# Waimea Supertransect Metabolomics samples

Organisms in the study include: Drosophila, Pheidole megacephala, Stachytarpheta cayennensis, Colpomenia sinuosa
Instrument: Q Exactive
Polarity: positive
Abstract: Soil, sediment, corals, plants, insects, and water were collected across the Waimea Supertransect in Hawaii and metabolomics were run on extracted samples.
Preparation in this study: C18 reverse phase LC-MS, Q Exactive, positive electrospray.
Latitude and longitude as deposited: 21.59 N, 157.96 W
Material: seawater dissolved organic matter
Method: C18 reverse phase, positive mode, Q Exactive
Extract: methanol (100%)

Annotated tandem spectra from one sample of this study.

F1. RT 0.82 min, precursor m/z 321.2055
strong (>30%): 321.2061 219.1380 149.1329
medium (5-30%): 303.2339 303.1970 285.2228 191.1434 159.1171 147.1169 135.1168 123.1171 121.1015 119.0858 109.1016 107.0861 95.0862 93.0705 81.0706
Composition C19H29O4+; not identified further.
Assigned peaks: m/z 321.2061 C19H29O4+ (precursor); m/z 303.1970 C19H27O3+ loss of H2O; m/z 219.1380 C14H19O2+; m/z 191.1434 C13H19O+; m/z 159.1171 C12H15+; m/z 149.1329 C11H17+; m/z 147.1169 C11H15+; m/z 135.1168 C10H15+; m/z 123.1171 C9H15+; m/z 121.1015 C9H13+; m/z 119.0858 C9H11+; m/z 109.1016 C8H13+; m/z 107.0861 C8H11+; m/z 95.0862 C7H11+; m/z 93.0705 C7H9+; m/z 81.0706 C6H9+

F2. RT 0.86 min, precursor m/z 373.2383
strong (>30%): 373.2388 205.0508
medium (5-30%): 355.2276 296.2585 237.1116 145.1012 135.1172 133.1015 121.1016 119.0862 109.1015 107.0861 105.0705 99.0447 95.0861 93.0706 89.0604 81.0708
Ion formula probably C23H33O4+.
Assigned peaks: m/z 373.2388 C23H33O4+ (precursor); m/z 355.2276 C23H31O3+ loss of H2O; m/z 205.0508 C11H9O4+; m/z 145.1012 C11H13+; m/z 135.1172 C10H15+; m/z 133.1015 C10H13+; m/z 121.1016 C9H13+; m/z 119.0862 C9H11+; m/z 109.1015 C8H13+; m/z 107.0861 C8H11+; m/z 105.0705 C8H9+; m/z 99.0447 C5H7O2+; m/z 95.0861 C7H11+; m/z 93.0706 C7H9+; m/z 81.0708 C6H9+

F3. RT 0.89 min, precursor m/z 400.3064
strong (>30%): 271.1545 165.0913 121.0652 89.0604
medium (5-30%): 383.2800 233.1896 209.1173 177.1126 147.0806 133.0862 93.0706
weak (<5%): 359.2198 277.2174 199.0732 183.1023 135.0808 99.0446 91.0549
Composition C22H42NO5+; not identified further.
Assigned peaks: m/z 383.2800 C22H39O5+ loss of NH3; m/z 271.1545 C14H23O5+; m/z 209.1173 C12H17O3+; m/z 183.1023 C10H15O3+; m/z 165.0913 C10H13O2+; m/z 147.0806 C10H11O+; m/z 121.0652 C8H9O+; m/z 99.0446 C5H7O2+; m/z 93.0706 C7H9+; m/z 91.0549 C7H7+

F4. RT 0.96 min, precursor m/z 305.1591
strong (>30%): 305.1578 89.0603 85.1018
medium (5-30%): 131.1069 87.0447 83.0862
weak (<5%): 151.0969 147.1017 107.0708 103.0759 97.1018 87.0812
Level 4: C14H24O7 | [M+H]+.
Assigned peaks: m/z 305.1578 C14H25O7+ (precursor); m/z 131.1069 C7H15O2+; m/z 89.0603 C4H9O2+; m/z 87.0447 C4H7O2+; m/z 85.1018 C6H13+; m/z 83.0862 C6H11+

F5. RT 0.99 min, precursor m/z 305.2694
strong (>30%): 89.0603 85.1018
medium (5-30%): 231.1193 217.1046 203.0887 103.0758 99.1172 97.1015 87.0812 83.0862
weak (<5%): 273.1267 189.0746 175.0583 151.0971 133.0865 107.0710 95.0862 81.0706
C17H37O4+; most likely C17H36O4 as [M+H]+. No structure assigned.
Assigned peaks: m/z 107.0710 C4H11O3+; m/z 103.0758 C5H11O2+; m/z 99.1172 C7H15+; m/z 97.1015 C7H13+; m/z 87.0812 C5H11O+; m/z 85.1018 C6H13+; m/z 83.0862 C6H11+

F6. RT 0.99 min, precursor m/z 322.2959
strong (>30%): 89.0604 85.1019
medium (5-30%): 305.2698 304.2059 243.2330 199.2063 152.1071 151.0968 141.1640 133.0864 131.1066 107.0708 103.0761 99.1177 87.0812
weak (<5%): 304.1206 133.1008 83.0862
C17H40NO4+; most likely C17H36O4 as [M+NH4]+. No structure assigned. Likely class: Organooxygen compounds.
Assigned peaks: m/z 305.2698 C17H37O4+ loss of NH3; m/z 243.2330 C15H31O2+ loss of C2H9NO2; m/z 151.0968 C6H15O4+; m/z 141.1640 C10H21+; m/z 131.1066 C7H15O2+; m/z 107.0708 C4H11O3+; m/z 103.0761 C5H11O2+; m/z 99.1177 C7H15+; m/z 87.0812 C5H11O+; m/z 85.1019 C6H13+; m/z 83.0862 C6H11+
Chance of each structure for C17H36O4 [M+NH4]+: 2-[2-(2-undecoxyethoxy)ethoxy]ethanol, CCCCCCCCCCCOCCOCCOCCO, p=21%; none of these, p=79%

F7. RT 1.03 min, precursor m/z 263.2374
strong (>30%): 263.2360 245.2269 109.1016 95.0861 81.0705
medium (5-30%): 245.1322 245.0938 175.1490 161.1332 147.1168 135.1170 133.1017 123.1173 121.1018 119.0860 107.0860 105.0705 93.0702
Lipid FA 18:2 (C18H32O2, [M+H-H2O]+), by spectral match. The chain is known only by its carbons and double bonds.
Assigned peaks: m/z 263.2360 C18H31O+ (precursor); m/z 245.2269 C18H29+ loss of H2O; m/z 175.1490 C13H19+ loss of C5H12O; m/z 161.1332 C12H17+; m/z 147.1168 C11H15+; m/z 135.1170 C10H15+; m/z 133.1017 C10H13+; m/z 123.1173 C9H15+; m/z 121.1018 C9H13+; m/z 119.0860 C9H11+; m/z 109.1016 C8H13+; m/z 107.0860 C8H11+; m/z 105.0705 C8H9+; m/z 95.0861 C7H11+; m/z 93.0702 C7H9+; m/z 81.0705 C6H9+

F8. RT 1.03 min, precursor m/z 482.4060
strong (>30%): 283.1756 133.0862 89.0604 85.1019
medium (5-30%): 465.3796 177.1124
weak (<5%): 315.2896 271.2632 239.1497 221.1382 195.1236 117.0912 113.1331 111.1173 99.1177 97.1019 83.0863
C25H56NO7+; most likely C25H52O7 as [M+NH4]+. No structure assigned.
Assigned peaks: m/z 465.3796 C25H53O7+ loss of NH3; m/z 283.1756 C12H27O7+; m/z 239.1497 C10H23O6+; m/z 195.1236 C8H19O5+; m/z 85.1019 C6H13+
Chance of each structure for C25H52O7 [M+NH4]+: CCCCCCCCCCCCCOCCOCCOCCOCCOCCOCCO, p=30%; CC(C)CCCCCCCCCCOCCOCCOCCOCCOCCOCCO, p=9%; none of these, p=61%

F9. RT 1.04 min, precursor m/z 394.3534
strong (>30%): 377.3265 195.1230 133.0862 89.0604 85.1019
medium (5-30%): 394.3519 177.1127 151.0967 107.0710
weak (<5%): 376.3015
C21H48NO5+; most likely C21H44O5 as [M+NH4]+. No structure assigned.
Assigned peaks: m/z 394.3519 C21H48NO5+ (precursor); m/z 377.3265 C21H45O5+ loss of NH3; m/z 195.1230 C8H19O5+; m/z 151.0967 C6H15O4+; m/z 107.0710 C4H11O3+; m/z 85.1019 C6H13+
Chance of each structure for C21H44O5 [M+NH4]+: 2-[2-[2-(2-tridecoxyethoxy)ethoxy]ethoxy]ethanol, CCCCCCCCCCCCCOCCOCCOCCOCCO, p=22%; 2-[2-[2-[2-(11-methyldodecoxy)ethoxy]ethoxy]ethoxy]ethanol, CC(C)CCCCCCCCCCOCCOCCOCCOCCO, p=11%; CCCCCCCCCC(C)CCOCCOCCOCCOCCO (in silico), p=3%; none of these, p=64%

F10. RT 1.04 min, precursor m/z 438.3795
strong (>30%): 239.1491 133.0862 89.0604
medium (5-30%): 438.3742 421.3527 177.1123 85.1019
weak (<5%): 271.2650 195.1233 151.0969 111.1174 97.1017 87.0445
C23H52NO6+; most likely C23H48O6 as [M+NH4]+. No structure assigned.
Assigned peaks: m/z 421.3527 C23H49O6+ loss of NH3; m/z 239.1491 C10H23O6+; m/z 195.1233 C8H19O5+; m/z 151.0969 C6H15O4+; m/z 85.1019 C6H13+
Chance of each structure for C23H48O6 [M+NH4]+: 2-[2-[2-[2-(2-tridecoxyethoxy)ethoxy]ethoxy]ethoxy]ethanol, CCCCCCCCCCCCCOCCOCCOCCOCCOCCO, p=30%; none of these, p=70%

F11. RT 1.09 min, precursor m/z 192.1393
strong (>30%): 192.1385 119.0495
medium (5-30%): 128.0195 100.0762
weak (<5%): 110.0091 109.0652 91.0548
Composition C12H18NO+; not identified further.
Assigned peaks: m/z 192.1385 C12H18NO+ (precursor); m/z 119.0495 C8H7O+ loss of C4H11N; m/z 100.0762 C5H10NO+ loss of C7H8

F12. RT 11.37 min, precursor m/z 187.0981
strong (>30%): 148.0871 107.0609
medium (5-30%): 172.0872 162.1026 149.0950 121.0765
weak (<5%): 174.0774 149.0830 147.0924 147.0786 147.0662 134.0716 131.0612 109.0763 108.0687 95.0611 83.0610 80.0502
Ion formula probably C10H11N4+.
Assigned peaks: m/z 148.0871 C8H10N3+ loss of C2HN; m/z 147.0662 C7H7N4+ loss of C3H4; m/z 121.0765 C7H9N2+ loss of C3H2N2; m/z 107.0609 C6H7N2+ loss of C4H4N2

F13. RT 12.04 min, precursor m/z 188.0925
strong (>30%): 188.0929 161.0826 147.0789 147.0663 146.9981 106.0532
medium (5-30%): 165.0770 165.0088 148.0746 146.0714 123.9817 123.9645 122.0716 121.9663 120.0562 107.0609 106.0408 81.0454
Composition C9H10N5+; not identified further.
Assigned peaks: m/z 188.0929 C9H10N5+ (precursor); m/z 161.0826 C8H9N4+ loss of HCN; m/z 148.0746 C7H8N4+•; m/z 147.0789 C8H9N3+•; m/z 147.0663 C7H7N4+ loss of C2H3N; m/z 146.0714 C8H8N3+ loss of CH2N2; m/z 122.0716 C6H8N3+ loss of C3H2N2; m/z 120.0562 C6H6N3+ loss of C3H4N2; m/z 107.0609 C6H7N2+ loss of C3H3N3; m/z 106.0532 C6H6N2+•; m/z 106.0408 C5H4N3+ loss of C4H6N2; m/z 81.0454 C4H5N2+

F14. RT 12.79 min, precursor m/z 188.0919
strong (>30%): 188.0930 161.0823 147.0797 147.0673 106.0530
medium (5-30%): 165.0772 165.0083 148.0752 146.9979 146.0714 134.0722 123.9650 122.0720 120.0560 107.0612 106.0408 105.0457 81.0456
Composition C9H10N5+; not identified further.
Assigned peaks: m/z 188.0930 C9H10N5+ (precursor); m/z 161.0823 C8H9N4+ loss of HCN; m/z 148.0752 C7H8N4+•; m/z 147.0797 C8H9N3+•; m/z 147.0673 C7H7N4+ loss of C2H3N; m/z 146.0714 C8H8N3+ loss of CH2N2; m/z 134.0722 C7H8N3+ loss of C2H2N2; m/z 122.0720 C6H8N3+ loss of C3H2N2; m/z 120.0560 C6H6N3+ loss of C3H4N2; m/z 107.0612 C6H7N2+ loss of C3H3N3; m/z 106.0530 C6H6N2+•; m/z 106.0408 C5H4N3+ loss of C4H6N2; m/z 105.0457 C6H5N2+ loss of C3H5N3; m/z 81.0456 C4H5N2+
